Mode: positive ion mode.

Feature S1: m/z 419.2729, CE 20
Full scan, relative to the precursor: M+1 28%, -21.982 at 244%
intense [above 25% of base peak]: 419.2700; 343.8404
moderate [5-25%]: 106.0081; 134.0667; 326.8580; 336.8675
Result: No annotation. Eluted at 25.6 min.

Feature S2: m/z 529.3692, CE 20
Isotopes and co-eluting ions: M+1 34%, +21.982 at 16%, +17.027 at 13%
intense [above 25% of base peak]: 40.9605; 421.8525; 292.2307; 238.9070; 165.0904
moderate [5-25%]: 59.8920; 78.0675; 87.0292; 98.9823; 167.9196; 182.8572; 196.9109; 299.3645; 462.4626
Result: Not annotated. Eluted at 25.6 min.

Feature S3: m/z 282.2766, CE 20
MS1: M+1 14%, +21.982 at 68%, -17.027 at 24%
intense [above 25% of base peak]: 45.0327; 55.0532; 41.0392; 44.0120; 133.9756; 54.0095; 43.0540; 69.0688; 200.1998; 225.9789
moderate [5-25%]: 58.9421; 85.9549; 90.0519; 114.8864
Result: The ion is C18H36NO+. Estimated probability 0.92. Eluted at 25.6 min.
Peak formulas, by exact mass: 41.0392 C3H5+; 43.0540 C3H7+; 44.0120 CH2NO+; 45.0327 C2H5O+; 55.0532 C4H7+; 69.0688 C5H9+; 200.1998 C12H26NO+ loss of C6H10

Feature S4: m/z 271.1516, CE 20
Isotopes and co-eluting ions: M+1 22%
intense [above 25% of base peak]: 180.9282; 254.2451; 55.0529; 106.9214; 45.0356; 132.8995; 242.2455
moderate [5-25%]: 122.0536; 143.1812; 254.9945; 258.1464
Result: Unknown. Eluted at 25.8 min.

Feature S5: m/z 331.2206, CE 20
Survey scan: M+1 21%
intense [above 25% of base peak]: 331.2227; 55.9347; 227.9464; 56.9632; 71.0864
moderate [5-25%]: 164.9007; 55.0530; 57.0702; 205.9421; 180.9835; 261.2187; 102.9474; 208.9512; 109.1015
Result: No annotation. Eluted at 25.8 min.

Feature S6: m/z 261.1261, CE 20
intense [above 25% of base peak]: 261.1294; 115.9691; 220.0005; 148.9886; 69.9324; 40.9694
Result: No confident match or formula. Eluted at 25.8 min.

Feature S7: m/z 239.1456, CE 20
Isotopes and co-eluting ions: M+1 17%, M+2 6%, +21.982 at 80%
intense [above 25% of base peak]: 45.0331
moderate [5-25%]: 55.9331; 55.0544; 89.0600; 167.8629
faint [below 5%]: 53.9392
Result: Ion C10H23O6+, likely [M+H]+ of C10H22O6; structure open. Class: Organooxygen compounds. Estimated probability 0.96. Eluted at 25.9 min.
Ranked candidates for C10H22O6 [M+H]+: pentaethylene glycol, OCCOCCOCCOCCOCCO, p=0.30; other, p=0.70
Peak formulas, by exact mass: 45.0331 C2H5O+; 55.0544 C4H7+; 89.0600 C4H9O2+

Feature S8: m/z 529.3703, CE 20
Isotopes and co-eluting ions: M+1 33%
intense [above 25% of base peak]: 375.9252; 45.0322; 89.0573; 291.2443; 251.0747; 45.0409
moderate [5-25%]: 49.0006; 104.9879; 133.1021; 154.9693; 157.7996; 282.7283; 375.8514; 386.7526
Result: No annotation. Eluted at 25.9 min.

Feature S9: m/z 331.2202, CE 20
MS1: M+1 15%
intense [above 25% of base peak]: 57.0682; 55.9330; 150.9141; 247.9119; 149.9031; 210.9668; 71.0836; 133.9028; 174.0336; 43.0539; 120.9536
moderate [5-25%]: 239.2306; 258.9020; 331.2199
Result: Unassigned. Eluted at 25.9 min.

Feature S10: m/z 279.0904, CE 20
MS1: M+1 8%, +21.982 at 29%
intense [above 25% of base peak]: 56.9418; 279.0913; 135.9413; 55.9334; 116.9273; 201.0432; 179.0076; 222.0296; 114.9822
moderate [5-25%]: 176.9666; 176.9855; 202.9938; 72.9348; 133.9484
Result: No annotation. Eluted at 25.9 min.

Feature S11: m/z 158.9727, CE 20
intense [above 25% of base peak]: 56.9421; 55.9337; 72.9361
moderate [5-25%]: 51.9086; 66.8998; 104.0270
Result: Unknown. Eluted at 26.1 min.

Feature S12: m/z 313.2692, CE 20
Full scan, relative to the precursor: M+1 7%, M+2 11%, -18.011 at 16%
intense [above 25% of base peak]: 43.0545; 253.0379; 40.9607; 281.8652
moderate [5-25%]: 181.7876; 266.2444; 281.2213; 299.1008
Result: Unknown. Eluted at 26.1 min.

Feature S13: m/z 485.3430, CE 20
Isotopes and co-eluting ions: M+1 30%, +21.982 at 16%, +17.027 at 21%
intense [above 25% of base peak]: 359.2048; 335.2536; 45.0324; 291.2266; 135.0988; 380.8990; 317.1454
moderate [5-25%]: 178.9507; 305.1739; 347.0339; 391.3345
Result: No confident match or formula. Eluted at 26.2 min.

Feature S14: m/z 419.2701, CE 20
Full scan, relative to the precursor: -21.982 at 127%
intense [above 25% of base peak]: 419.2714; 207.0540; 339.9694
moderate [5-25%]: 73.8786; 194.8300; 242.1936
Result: Unknown. Eluted at 26.3 min.

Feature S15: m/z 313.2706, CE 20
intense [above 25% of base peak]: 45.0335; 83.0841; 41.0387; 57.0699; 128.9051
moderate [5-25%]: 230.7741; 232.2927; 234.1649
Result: The ion is C19H37O3+. Estimated probability 0.99. Eluted at 26.3 min.
Peak formulas, by exact mass: 41.0387 C3H5+; 45.0335 C2H5O+; 57.0699 C4H9+; 83.0841 C6H11+

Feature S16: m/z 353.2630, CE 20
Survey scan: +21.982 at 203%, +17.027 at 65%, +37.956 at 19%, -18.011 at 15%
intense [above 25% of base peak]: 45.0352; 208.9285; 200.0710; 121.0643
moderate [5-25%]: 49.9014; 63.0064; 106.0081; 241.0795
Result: Unknown. Eluted at 26.4 min.

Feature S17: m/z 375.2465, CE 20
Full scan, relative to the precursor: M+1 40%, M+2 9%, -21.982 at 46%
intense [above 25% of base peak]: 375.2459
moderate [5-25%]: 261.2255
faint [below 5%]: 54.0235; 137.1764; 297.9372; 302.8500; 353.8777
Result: No annotation. Eluted at 26.5 min.

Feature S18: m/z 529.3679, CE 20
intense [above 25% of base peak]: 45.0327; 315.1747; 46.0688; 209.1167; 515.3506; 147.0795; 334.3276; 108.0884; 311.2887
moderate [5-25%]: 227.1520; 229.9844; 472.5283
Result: Not annotated. Eluted at 26.5 min.

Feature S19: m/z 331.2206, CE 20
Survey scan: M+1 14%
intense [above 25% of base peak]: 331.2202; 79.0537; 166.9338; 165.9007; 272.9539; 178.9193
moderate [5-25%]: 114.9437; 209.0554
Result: No confident match or formula. Eluted at 26.5 min.

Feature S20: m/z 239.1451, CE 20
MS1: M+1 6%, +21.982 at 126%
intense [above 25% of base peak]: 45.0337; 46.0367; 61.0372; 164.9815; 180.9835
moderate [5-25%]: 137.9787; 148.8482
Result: No annotation. Eluted at 26.6 min.

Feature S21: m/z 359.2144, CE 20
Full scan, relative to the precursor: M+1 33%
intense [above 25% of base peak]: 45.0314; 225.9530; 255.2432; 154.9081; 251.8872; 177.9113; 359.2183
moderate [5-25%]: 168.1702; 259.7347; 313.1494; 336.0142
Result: No confident match or formula. Eluted at 26.7 min.

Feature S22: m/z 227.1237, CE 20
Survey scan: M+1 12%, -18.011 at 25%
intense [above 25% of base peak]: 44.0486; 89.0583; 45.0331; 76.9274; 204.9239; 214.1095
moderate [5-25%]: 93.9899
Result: No confident match or formula. Eluted at 26.9 min.

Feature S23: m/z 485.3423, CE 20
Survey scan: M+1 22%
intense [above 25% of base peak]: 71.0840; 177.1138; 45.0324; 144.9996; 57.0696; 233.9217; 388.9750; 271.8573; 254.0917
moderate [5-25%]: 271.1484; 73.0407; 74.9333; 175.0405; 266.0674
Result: Not annotated. Eluted at 26.9 min.

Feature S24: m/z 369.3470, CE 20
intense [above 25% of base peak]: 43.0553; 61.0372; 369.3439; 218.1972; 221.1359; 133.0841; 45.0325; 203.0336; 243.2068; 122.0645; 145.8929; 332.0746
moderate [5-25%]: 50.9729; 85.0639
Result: No annotation. Eluted at 26.9 min.

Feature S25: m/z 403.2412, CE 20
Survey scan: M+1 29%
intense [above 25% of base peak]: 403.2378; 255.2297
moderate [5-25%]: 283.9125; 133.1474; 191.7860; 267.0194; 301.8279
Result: No confident match or formula. Eluted at 26.9 min.

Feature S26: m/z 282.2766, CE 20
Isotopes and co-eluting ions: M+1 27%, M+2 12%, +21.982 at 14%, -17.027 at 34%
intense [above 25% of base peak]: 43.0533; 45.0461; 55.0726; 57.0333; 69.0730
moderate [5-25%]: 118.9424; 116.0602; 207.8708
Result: The ion is C18H36NO+. Estimated probability 0.95. Eluted at 27.0 min.
Peak formulas, by exact mass: 43.0533 C3H7+; 57.0333 C3H5O+

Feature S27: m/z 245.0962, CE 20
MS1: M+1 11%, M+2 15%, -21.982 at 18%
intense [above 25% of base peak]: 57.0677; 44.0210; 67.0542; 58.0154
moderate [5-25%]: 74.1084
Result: Unknown. Eluted at 27.0 min.

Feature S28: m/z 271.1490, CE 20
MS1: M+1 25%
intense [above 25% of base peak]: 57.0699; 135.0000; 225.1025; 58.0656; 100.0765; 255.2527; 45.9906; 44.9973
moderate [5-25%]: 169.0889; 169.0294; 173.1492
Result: Not annotated. Eluted at 27.2 min.

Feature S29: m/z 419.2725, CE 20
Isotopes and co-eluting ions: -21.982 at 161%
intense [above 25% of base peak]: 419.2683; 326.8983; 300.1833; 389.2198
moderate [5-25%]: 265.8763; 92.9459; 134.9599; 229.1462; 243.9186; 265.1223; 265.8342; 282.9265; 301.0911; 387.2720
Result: Unknown. Eluted at 27.2 min.

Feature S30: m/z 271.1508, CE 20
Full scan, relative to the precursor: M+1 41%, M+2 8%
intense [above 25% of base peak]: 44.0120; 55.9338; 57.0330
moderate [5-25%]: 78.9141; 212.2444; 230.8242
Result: No annotation. Eluted at 27.3 min.

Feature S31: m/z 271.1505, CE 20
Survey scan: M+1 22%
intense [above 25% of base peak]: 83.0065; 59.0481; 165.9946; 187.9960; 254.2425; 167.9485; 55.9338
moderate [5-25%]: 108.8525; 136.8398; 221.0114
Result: Not annotated. Eluted at 27.3 min.

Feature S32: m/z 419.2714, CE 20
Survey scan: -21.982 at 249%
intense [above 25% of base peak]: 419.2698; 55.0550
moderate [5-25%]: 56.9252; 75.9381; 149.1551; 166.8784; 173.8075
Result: No confident match or formula. Eluted at 27.3 min.

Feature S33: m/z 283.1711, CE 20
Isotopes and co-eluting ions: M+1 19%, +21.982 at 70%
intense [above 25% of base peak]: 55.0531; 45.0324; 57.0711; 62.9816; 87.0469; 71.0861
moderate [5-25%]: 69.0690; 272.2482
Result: Unknown. Eluted at 27.4 min.

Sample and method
Sample origin: Homo sapiens
Mass spectrometer: Bruker TIMS tof MS
Material: urine
Extract: FASP residue (concentrate)
This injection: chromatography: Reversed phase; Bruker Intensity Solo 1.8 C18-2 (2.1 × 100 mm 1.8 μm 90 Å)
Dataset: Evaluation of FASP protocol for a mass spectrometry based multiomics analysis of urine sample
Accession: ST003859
